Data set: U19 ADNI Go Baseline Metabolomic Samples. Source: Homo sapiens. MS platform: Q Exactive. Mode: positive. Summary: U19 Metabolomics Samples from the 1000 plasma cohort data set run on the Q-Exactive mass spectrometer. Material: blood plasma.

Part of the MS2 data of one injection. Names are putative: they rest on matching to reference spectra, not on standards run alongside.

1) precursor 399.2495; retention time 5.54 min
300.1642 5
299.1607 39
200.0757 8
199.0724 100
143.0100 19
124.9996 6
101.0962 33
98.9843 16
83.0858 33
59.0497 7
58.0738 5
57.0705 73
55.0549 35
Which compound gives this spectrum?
C18H39O7P, seen as [M+H]+; assigned to Tri(butoxyethyl)phosphate, CCCCOCCOP(=O)(OCCOCCCC)OCCOCCCC. Likely class: Organic phosphoric acids and derivatives.
Possible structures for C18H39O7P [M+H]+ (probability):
- Tri(butoxyethyl)phosphate, CCCCOCCOP(=O)(OCCOCCCC)OCCOCCCC 0.97
- other 0.03

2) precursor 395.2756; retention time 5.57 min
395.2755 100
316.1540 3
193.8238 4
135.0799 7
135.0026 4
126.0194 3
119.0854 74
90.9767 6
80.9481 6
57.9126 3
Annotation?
Likely formula C21H40O5 ([M+Na]+, ion C21H40NaO5+). This ion alone may not settle the call.

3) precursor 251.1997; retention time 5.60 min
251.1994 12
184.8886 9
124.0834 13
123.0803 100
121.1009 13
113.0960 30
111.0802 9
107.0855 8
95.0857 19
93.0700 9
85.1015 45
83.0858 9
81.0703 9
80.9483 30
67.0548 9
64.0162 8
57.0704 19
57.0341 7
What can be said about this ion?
The ion is C16H27O2+.

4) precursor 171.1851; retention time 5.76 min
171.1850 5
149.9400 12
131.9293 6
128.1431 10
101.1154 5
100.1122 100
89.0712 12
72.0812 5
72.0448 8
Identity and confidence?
Likely formula C10H22N2 ([M+H]+, ion C10H23N2+).

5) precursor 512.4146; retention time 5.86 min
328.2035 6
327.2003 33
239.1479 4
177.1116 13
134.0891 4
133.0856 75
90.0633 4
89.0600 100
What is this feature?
Likely formula C26H54O8 ([M+NH4]+, ion C26H58NO8+). Likely class: Organooxygen compounds.
Possible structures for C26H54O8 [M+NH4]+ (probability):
- Dodecylheptaglycol, CCCCCCCCCCCCOCCOCCOCCOCCOCCOCCOCCO 0.30
- CCCCCCCCCCC(C)OCCOCCOCCOCCOCCOCCOCCO (in silico) 0.05
- other 0.65

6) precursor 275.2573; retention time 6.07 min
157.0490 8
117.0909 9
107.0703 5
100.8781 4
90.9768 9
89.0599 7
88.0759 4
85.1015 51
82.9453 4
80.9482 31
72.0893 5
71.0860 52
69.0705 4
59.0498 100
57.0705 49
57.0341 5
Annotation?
Likely formula C16H34O3 ([M+H]+, ion C16H35O3+). Likely class: Organooxygen compounds.
Possible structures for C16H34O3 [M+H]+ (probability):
- 1-(1-decoxypropan-2-yloxy)propan-2-ol, CCCCCCCCCCOCC(C)OCC(C)O 0.36
- 2-(2-dodecoxyethoxy)ethanol, CCCCCCCCCCCCOCCOCCO 0.08
- 2-(2-decoxypropoxy)propan-1-ol, CCCCCCCCCCOC(C)COC(C)CO 0.04
- other 0.52

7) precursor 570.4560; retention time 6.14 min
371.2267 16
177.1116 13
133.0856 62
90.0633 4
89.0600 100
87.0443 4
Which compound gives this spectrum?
Likely formula C29H60O9 ([M+NH4]+, ion C29H64NO9+). Likely class: Organooxygen compounds.
Possible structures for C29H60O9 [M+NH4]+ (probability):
- CCCCCCCCCCCC(C)OCCOCCOCCOCCOCCOCCOCCOCCO 0.26
- CCCCCCCCCCCCCOCCOCCOCCOCCOCCOCCOCCOCCO 0.14
- CCCCCCCCCCC(CC)OCCOCCOCCOCCOCCOCCOCCOCCO (in silico) 0.04
- CCCCCCC(CCCCCC)OCCOCCOCCOCCOCCOCCOCCOCCO (in silico) 0.03
- other 0.53

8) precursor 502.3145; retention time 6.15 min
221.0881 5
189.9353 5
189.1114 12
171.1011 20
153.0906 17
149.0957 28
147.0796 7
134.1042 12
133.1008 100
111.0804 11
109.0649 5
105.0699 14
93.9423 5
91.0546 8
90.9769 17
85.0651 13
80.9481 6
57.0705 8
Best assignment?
[M+NH4]+ of C29H40O6; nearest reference CCCc1ccc(C2OC(C(O)CO)C3OC(c4ccc(CCC)cc4)OC(CCC)C3O2)cc1, or a close isomer. Compound class: Benzenoids > Benzene and substituted derivatives.
